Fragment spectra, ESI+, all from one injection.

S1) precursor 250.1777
67.0546[8] = C5H7+;69.0701[8] = C5H9+;81.0702[10] = C6H9+;
91.8881[10];95.0855[24] = C7H11+;109.1015[7] = C8H13+;
123.1170[8] = C9H15+;135.1171[11] = C10H15+;202.0364[6];
250.1780[100] = C13H25NNaO2+ precursor
Assignment: Ion formula C13H25NNaO2+; adduct and structure open. This ion alone may not settle the call. Retention time: 5.8 min.

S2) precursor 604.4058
71.0858[19] = C5H11+;85.1014[14] = C6H13+;87.0442[73] = C4H7O2+;
89.0598[24] = C4H9O2+;103.0391[100] = C4H7O3+;131.0707[24] = C6H11O3+;
133.0862[14] = C6H13O3+;147.0656[12] = C6H11O4+;175.0970[12] = C8H15O4+;
291.2324[15] = C19H31O2+
Assignment: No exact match. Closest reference: Nonoxynol-9, CCCCCCCCCc1ccc(OCCOCCOCCOCCOCCOCCOCCOCCOCCO)cc1 ([M+NH4]+ 634.4525), shifted by -30.0470 (-C2H6). (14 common, 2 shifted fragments) Likely C31H54O10, observed as [M+NH4]+. The formula is firmer than the structure. Retention time: 5.8 min.

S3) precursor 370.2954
57.0704[18] = C4H9+;71.0858[39] = C5H11+;85.1013[22] = C6H13+;
89.0598[28];121.0651[60] = C8H9O+;133.0863[18];
139.0757[7] = C8H11O2+;165.0912[48] = C10H13O2+;227.1279[100] = C12H19O4+;
228.1314[16]
Assignment: Likely formula C21H36O4 ([M+NH4]+, ion C21H40NO4+). Likely class: Phenol ethers. Retention time: 5.9 min.
Structure candidates for C21H36O4 [M+NH4]+, most likely first: CCCCCCC(C)(C)c1ccc(OCCOCCOCCO)cc1 0.30; not listed 0.70

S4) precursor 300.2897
72.0811[22] = C4H10N+;90.0914[100] = C4H12NO+;91.0948[5];
300.2899[15] = C18H38NO2+ precursor
Assignment: Level 3: related to the [M+H]+ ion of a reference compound, CCCCCCCCCCCCCC(=O)NC(CCC)C(=O)O, with -CO (-27.9949 Da). 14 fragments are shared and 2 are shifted. So [M+H]+ of C18H37NO2. Treat the relationship as a lead only. Retention time: 5.9 min.

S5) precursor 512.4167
89.0598[100] = C4H9O2+;90.0632[5];133.0862[70] = C6H13O3+;
134.0897[6];177.1124[16] = C8H17O4+;239.1492[4] = C10H23O6+;
327.2014[39] = C14H31O8+;328.2050[6]
Assignment: Likely formula C26H54O8 ([M+NH4]+, ion C26H58NO8+). Likely class: Organooxygen compounds. Retention time: 5.9 min.
Structure candidates for C26H54O8 [M+NH4]+, most likely first: Dodecylheptaglycol, CCCCCCCCCCCCOCCOCCOCCOCCOCCOCCOCCO 0.30; CCCCCCCCCCC(C)OCCOCCOCCOCCOCCOCCOCCO (in silico) 0.05; not listed 0.65

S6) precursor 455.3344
91.8892[2];109.1013[3] = C8H13+;115.0368[53] = C3H8NaO3+;
135.1173[2] = C10H15+;321.2769[5] = C19H38NaO2+;363.2854[3];
455.3345[100] = C24H48NaO6+ precursor
Assignment: Likely formula C24H48O6 ([M+Na]+, ion C24H48NaO6+). Likely class: Fatty Acyls. Retention time: 5.9 min.

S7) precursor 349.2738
81.0702[13] = C6H9+;90.9768[14];95.0858[12] = C7H11+;
109.0651[8] = C7H9O+;109.1015[10] = C8H13+;121.1017[10] = C9H13+;
123.0806[37] = C8H11O+;179.1433[54] = C12H19O+;293.2119[20] = C18H29O3+ loss of C4H8;
349.2736[100] = C22H37O3+ precursor
Assignment: Ion formula C22H37O3+; adduct and structure open. Retention time: 6.0 min.
Structure candidates for C22H36O3 [M+H]+, most likely first: 12,15-Epoxy-13,14-dimethyleicosa-10,12,14-trienoic acid, CCCCCc1oc(C=CCCCCCCCCC(=O)O)c(C)c1C 0.28; not listed 0.72

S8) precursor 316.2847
57.0704[32] = C4H9+;71.0858[33] = C5H11+;81.0700[39] = C6H9+;
83.0857[34] = C6H11+;97.1013[39] = C7H13+;141.1277[37] = C9H17O+;
245.2264[26] = C18H29+ loss of H9NO3;263.2370[32] = C18H31O+ loss of 2 H2O + NH3;299.2581[100] = C18H35O3+ loss of NH3;
300.2615[26]
Assignment: Ion formula C18H38NO3+; adduct and structure open. Likely class: Fatty Acyls. Retention time: 6.1 min.

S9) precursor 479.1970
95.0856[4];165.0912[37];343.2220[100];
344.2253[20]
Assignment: No annotation. Retention time: 6.1 min.

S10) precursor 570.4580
89.0598[100] = C4H9O2+;90.0631[4];133.0862[60] = C6H13O3+;
177.1124[12] = C8H17O4+;371.2275[12] = C16H35O9+
Assignment: Likely formula C29H60O9 ([M+NH4]+, ion C29H64NO9+). Likely class: Organooxygen compounds. Retention time: 6.2 min.
Structure candidates for C29H60O9 [M+NH4]+, most likely first: CCCCCCCCCCCC(C)OCCOCCOCCOCCOCCOCCOCCOCCO 0.26; CCCCCCCCCCCCCOCCOCCOCCOCCOCCOCCOCCOCCO 0.14; CCCCCCCCCCC(CC)OCCOCCOCCOCCOCCOCCOCCOCCO (in silico) 0.04; CCCCCCC(CCCCCC)OCCOCCOCCOCCOCCOCCOCCOCCO (in silico) 0.03; not listed 0.53

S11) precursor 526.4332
89.0597[100];90.0630[5];133.0862[56];
134.0894[4];177.1123[10];327.2013[18] = C14H31O8+;
328.2049[4]
Assignment: Likely formula C27H56O8 ([M+NH4]+, ion C27H60NO8+). Likely class: Organooxygen compounds. Retention time: 6.3 min.
Structure candidates for C27H56O8 [M+NH4]+, most likely first: CCCCCCCCCCCCCOCCOCCOCCOCCOCCOCCOCCO 0.19; CCCCCCCCCCCC(C)OCCOCCOCCOCCOCCOCCOCCO (in silico) 0.10; not listed 0.71

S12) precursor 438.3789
89.0597[100];90.0631[4];133.0862[66];
134.0894[5];151.0966[5] = C6H15O4+;177.1124[7];
195.1232[4] = C8H19O5+;239.1489[54] = C10H23O6+;240.1524[6]
Assignment: Likely formula C23H48O6 ([M+NH4]+, ion C23H52NO6+). Likely class: Organooxygen compounds. Retention time: 6.3 min.
Structure candidates for C23H48O6 [M+NH4]+, most likely first: 2-[2-[2-[2-(2-tridecoxyethoxy)ethoxy]ethoxy]ethoxy]ethanol, CCCCCCCCCCCCCOCCOCCOCCOCCOCCO 0.14; CCCCCCCCCCCC(C)OCCOCCOCCOCCOCCO (in silico) 0.09; CCCCCCCC(CCCCC)OCCOCCOCCOCCOCCO 0.03; not listed 0.74

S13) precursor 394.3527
89.0597[77];107.0704[7] = C4H11O3+;133.0862[44];
151.0965[7] = C6H15O4+;155.0106[4];177.1125[8];
195.1231[100] = C8H19O5+;196.1265[8]
Assignment: Likely formula C21H44O5 ([M+NH4]+, ion C21H48NO5+). Likely class: Organooxygen compounds. Retention time: 6.3 min.
Structure candidates for C21H44O5 [M+NH4]+, most likely first: 2-[2-[2-(2-tridecoxyethoxy)ethoxy]ethoxy]ethanol, CCCCCCCCCCCCCOCCOCCOCCOCCO 0.13; 2-[2-[2-(2-tridecan-7-yloxyethoxy)ethoxy]ethoxy]ethanol, CCCCCCC(CCCCCC)OCCOCCOCCOCCO 0.06; CCCCCCCCCCCC(C)OCCOCCOCCOCCO (in silico) 0.04; not listed 0.77

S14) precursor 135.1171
91.0006[34];91.0543[58] = C7H7+ loss of C3H8;93.0699[59] = C7H9+ loss of C3H6;
95.0604[19];95.0856[21] = C7H11+ loss of C3H4;100.0060[20];
105.0700[19] = C8H9+ loss of C2H6;107.0494[29];107.0857[96] = C8H11+ loss of C2H4;
135.1171[100] = C10H15+ precursor
Assignment: Ion formula C10H15+; adduct and structure open. Retention time: 6.3 min.
Structure candidates for C10H16O [M+H-H2O]+, most likely first: Carveol, C=C(C)C1CC=C(C)C(O)C1 0.26; Pinocarveol, C=C1C(O)CC2CC1C2(C)C 0.04; C=C(C)C1CCC(C)=CC1O 0.03; Myrtenol, CC1(C)C2CC=C(CO)C1C2 0.03; not listed 0.64

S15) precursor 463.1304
73.0471[17];90.9767[26];91.0573[33] = C4H11S+;
149.0453[19];165.0911[41] = C10H13O2+;183.0421[19] = C10H6F3+;
223.0637[86];225.0430[55];299.0615[100] = C16H13NO3S+•;
300.0629[22]
Assignment: Ion formula C23H22F3N2O3S+; adduct and structure open. Retention time: 6.4 min.

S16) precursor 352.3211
67.0546[51] = C5H7+;69.0702[30] = C5H9+;81.0700[85] = C6H9+;
83.0856[32] = C6H11+;95.0856[100] = C7H11+;109.1014[56] = C8H13+;
121.1014[23] = C9H13+;123.1171[26] = C9H15+;335.2945[77] = C22H39O2+ loss of NH3;
336.2979[23]
Assignment: Ion formula C22H42NO2+; adduct and structure open. Likely class: Fatty Acyls. Retention time: 6.5 min.

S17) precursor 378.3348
81.0187[12];89.0598[13];90.9766[11];
94.0263[9] = C3H5NNaO+;106.9506[6];107.9669[7];
184.8893[11];195.1234[12];222.1464[11] = C11H21NNaO2+;
378.3344[100] = C22H45NNaO2+ precursor
Assignment: Ion formula C22H45NNaO2+; adduct and structure open. This ion alone may not settle the call. Retention time: 6.5 min.

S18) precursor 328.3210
57.0704[5] = C4H9+;72.0810[26] = C4H10N+;89.0599[6];
90.0914[100] = C4H12NO+;90.9768[6];91.0948[7];
95.0857[7] = C7H11+;109.1015[6] = C8H13+;328.3210[11] = C20H42NO2+ precursor
Assignment: Level 3: related to the [M+H]+ ion of Palmitoylethanolamide, CCCCCCCCCCCCCCCC(=O)NCCO, with +C2H4 (+28.0313 Da). (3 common, 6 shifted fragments) That gives C20H41NO2 ([M+H]+). The scaffold is a hypothesis. Retention time: 6.5 min.

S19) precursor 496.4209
89.0598[100];90.0631[4];133.0863[64];
134.0895[6];177.1123[17];239.1491[4] = C10H23O6+;
283.1752[46] = C12H27O7+;284.1783[9]
Assignment: Likely formula C26H54O7 ([M+NH4]+, ion C26H58NO7+). Likely class: Organooxygen compounds. Retention time: 6.6 min.
Structure candidates for C26H54O7 [M+NH4]+, most likely first: 3,6,9,12,15,18-Hexaoxadotriacontan-1-ol, CCCCCCCCCCCCCCOCCOCCOCCOCCOCCOCCO 0.30; CCCCCCCCCCCCC(C)OCCOCCOCCOCCOCCOCCO (in silico) 0.07; not listed 0.63

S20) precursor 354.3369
57.0704[58] = C4H9+;67.0546[31] = C5H7+;69.0702[87] = C5H9+;
71.0858[48] = C5H11+;81.0700[73] = C6H9+;83.0856[87] = C6H11+;
95.0855[61] = C7H11+;97.1012[100] = C7H13+;109.1014[37] = C8H13+;
111.1170[44] = C8H15+
Assignment: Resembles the [M+H]+ spectrum of FA 22:1 amide (m/z 338.3417); the precursor differs by +O. 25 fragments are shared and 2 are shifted. So [M+H]+ of C22H43NO2. Reads as an extra oxygen (hydroxylated or oxidized form). The link is tentative. Retention time: 6.6 min.
